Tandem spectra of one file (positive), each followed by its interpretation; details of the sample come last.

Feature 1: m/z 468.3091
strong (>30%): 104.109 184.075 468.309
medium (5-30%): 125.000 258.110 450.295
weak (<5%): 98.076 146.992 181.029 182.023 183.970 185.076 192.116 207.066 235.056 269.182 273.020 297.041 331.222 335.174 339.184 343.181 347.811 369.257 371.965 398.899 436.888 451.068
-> Lipid: LPC 14:0 (C22H46NO7P, [M+H]+). Retention time: 7.6 min.
Assigned peaks: 104.109 C5H14NO+; 125.000 C2H6O4P+; 184.075 C5H15NO4P+; 468.309 C22H47NO7P+ precursor

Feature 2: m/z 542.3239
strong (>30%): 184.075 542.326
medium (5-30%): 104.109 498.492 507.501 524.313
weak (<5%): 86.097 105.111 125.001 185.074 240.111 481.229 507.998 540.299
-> Level 3: LPC 20:5 | C28H48NO7P | [M+H]+. Retention time: 7.8 min.
Assigned peaks: 86.097 C5H12N+; 104.109 C5H14NO+; 125.001 C2H6O4P+; 184.075 C5H15NO4P+; 542.326 C28H49NO7P+ precursor

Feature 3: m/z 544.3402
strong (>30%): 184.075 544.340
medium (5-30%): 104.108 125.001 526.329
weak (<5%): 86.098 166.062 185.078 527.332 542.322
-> LPC 20:4, C28H50NO7P, [M+H]+; lysophosphatidylcholine by its class-specific fragments. Retention time: 8.2 min.
Assigned peaks: 104.108 C5H14NO+; 125.001 C2H6O4P+; 184.075 C5H15NO4P+; 544.340 C28H51NO7P+ precursor

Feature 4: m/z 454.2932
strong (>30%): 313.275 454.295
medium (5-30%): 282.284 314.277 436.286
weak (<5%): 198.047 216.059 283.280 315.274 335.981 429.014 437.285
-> LPE 16:0, C21H44NO7P, [M+H]+; lysophosphatidylethanolamine by its class-specific fragments. Retention time: 8.3 min.
Assigned peaks: 313.275 C19H37O3+; 436.286 C21H43NO6P+; 454.295 C21H45NO7P+ precursor

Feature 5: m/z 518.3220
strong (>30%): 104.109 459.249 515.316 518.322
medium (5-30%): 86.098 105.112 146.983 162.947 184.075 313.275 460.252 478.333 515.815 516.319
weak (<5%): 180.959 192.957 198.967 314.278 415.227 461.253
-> The ion is C24H50NNaO7P+. Likely class: Glycerophospholipids. Retention time: 8.4 min.
Assigned peaks: 86.098 C5H12N+; 104.109 C5H14NO+; 146.983 C2H5NaO4P+; 313.275 C19H37O3+; 459.249 C21H41NaO7P+; 518.322 C24H50NNaO7P+ precursor

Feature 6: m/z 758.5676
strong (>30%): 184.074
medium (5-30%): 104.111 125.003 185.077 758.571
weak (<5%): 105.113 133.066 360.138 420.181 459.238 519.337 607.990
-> Fragments are those of a phosphatidylcholine. Mass fits PC 34:2, C42H80NO8P, as [M+H]+. Retention time: 8.5 min.
Assigned peaks: 184.074 C5H15NO4P+; 758.571 C42H81NO8P+ precursor

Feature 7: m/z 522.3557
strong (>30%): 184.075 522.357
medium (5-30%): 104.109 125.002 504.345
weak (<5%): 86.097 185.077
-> [M+H]+ of LPC 18:1, C26H52NO7P (rule-based lipid annotation). Retention time: 8.6 min.
Assigned peaks: 86.097 C5H12N+; 104.109 C5H14NO+; 125.002 C2H6O4P+; 184.075 C5H15NO4P+; 522.357 C26H53NO7P+ precursor

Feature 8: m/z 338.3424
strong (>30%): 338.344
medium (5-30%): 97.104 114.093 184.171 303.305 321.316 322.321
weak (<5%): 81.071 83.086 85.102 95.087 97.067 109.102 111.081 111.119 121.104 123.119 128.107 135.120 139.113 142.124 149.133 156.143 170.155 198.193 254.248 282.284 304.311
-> Ion C22H44NO+, likely [M+H]+ of C22H43NO; structure open. Likely class: Fatty Acyls. Retention time: 8.7 min.
Assigned peaks: 81.071 C6H9+; 83.086 C6H11+; 85.102 C6H13+; 109.102 C8H13+; 111.081 C7H11O+; 114.093 C6H12NO+; 139.113 C9H15O+; 142.124 C8H16NO+; 149.133 C11H17+; 170.155 C10H20NO+; 184.171 C11H22NO+; 303.305 C22H39+; 321.316 C22H41O+; 338.344 C22H44NO+ precursor

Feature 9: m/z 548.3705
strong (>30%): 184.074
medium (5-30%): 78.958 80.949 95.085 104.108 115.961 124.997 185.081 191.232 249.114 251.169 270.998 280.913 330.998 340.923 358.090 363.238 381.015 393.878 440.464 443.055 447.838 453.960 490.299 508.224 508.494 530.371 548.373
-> Lipid: LPC 20:2 (C28H54NO7P, [M+H]+). Retention time: 8.7 min.
Assigned peaks: 78.958 O3P+; 104.108 C5H14NO+; 184.074 C5H15NO4P+; 185.081 C9H13O4+; 249.114 C14H17O4+; 490.299 C24H45NO7P+; 548.373 C28H55NO7P+ precursor

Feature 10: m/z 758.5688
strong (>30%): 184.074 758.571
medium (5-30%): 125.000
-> Level 3: PC 34:2 | C42H80NO8P | [M+H]+. Only the total of carbons and double bonds is known. Retention time: 8.9 min.
Assigned peaks: 125.000 C2H6O4P+; 184.074 C5H15NO4P+; 758.571 C42H81NO8P+ precursor

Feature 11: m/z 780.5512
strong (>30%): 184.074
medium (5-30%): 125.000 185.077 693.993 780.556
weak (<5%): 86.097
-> Level 3: PC 36:5 | C44H78NO8P | [M+H]+. Retention time: 9.0 min.
Assigned peaks: 125.000 C2H6O4P+; 184.074 C5H15NO4P+; 780.556 C44H79NO8P+ precursor

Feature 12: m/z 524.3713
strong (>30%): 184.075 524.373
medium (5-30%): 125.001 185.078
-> The ion is C26H55NO7P+. Likely class: Glycerophospholipids. Retention time: 9.0 min.
Assigned peaks: 125.001 C2H6O4P+; 184.075 C5H15NO4P+; 524.373 C26H55NO7P+ precursor

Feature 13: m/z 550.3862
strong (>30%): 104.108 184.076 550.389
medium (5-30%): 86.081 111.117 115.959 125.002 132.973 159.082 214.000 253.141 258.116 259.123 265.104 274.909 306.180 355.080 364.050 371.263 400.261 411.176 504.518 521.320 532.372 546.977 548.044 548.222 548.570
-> [M+H]+ of LPC 20:1, C28H56NO7P (rule-based lipid annotation). Retention time: 9.4 min.
Assigned peaks: 104.108 C5H14NO+; 125.002 C2H6O4P+; 159.082 C11H11O+; 184.076 C5H15NO4P+; 550.389 C28H57NO7P+ precursor

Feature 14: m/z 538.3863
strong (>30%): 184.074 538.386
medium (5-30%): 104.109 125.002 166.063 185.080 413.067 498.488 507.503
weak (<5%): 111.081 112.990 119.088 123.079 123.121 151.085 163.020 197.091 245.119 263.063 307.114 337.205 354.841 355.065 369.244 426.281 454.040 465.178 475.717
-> LPC 19:0, C27H56NO7P, [M+H]+; lysophosphatidylcholine by its class-specific fragments. Retention time: 9.6 min.
Assigned peaks: 111.081 C7H11O+; 125.002 C2H6O4P+; 166.063 C5H13NO3P+; 184.074 C5H15NO4P+; 245.119 C15H17O3+; 369.244 C17H38O6P+; 538.386 C27H57NO7P+ precursor

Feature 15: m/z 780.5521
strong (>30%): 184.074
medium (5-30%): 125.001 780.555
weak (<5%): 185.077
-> Ion C44H79NO8P+, likely [M+H]+ of C44H78NO8P; structure open. Likely class: Glycerophospholipids. Retention time: 9.6 min.
Assigned peaks: 125.001 C2H6O4P+; 184.074 C5H15NO4P+; 780.555 C44H79NO8P+ precursor

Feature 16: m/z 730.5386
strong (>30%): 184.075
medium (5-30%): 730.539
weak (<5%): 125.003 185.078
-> Level 3: PC 32:2 | C40H76NO8P | [M+H]+. Retention time: 9.7 min.
Assigned peaks: 184.075 C5H15NO4P+; 730.539 C40H77NO8P+ precursor

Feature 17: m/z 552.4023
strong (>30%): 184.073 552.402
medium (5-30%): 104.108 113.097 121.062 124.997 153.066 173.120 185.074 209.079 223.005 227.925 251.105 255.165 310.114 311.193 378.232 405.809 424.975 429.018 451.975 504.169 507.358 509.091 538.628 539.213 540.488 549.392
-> lysophosphatidylcholine; LPC 20:0; C28H58NO7P; [M+H]+. Retention time: 10.0 min.
Assigned peaks: 104.108 C5H14NO+; 113.097 C7H13O+; 184.073 C9H12O4+•; 251.105 C10H20O5P+; 255.165 C17H21NO+•; 552.402 C28H59NO7P+ precursor

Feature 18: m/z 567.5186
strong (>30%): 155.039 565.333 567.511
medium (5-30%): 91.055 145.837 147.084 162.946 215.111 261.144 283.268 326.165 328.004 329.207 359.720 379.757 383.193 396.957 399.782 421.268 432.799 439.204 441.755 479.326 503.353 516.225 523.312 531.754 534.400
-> No confident match or formula. Retention time: 10.1 min.

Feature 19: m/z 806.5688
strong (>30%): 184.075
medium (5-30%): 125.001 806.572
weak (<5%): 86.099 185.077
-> Ion C46H81NO8P+, likely [M+H]+ of C46H80NO8P; structure open. Likely class: Glycerophospholipids. Retention time: 10.2 min.
Assigned peaks: 125.001 C2H6O4P+; 184.075 C5H15NO4P+; 806.572 C46H81NO8P+ precursor

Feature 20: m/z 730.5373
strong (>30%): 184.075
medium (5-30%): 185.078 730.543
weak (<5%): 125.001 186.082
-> phosphatidylcholine; PC 32:2; C40H76NO8P; [M+H]+. Retention time: 10.3 min.
Assigned peaks: 125.001 C2H6O4P+; 184.075 C5H15NO4P+; 730.543 C40H77NO8P+ precursor

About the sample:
Sample origin: Mus musculus
MS platform: maXis 4G
Preparation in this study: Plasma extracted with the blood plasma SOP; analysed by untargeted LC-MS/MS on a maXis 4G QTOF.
This injection: group: specific-pathogen-free mouse
Study: Nobel twin study blood plasma
Tags: blood, serum, twins, NAFLD, Cirrhosis
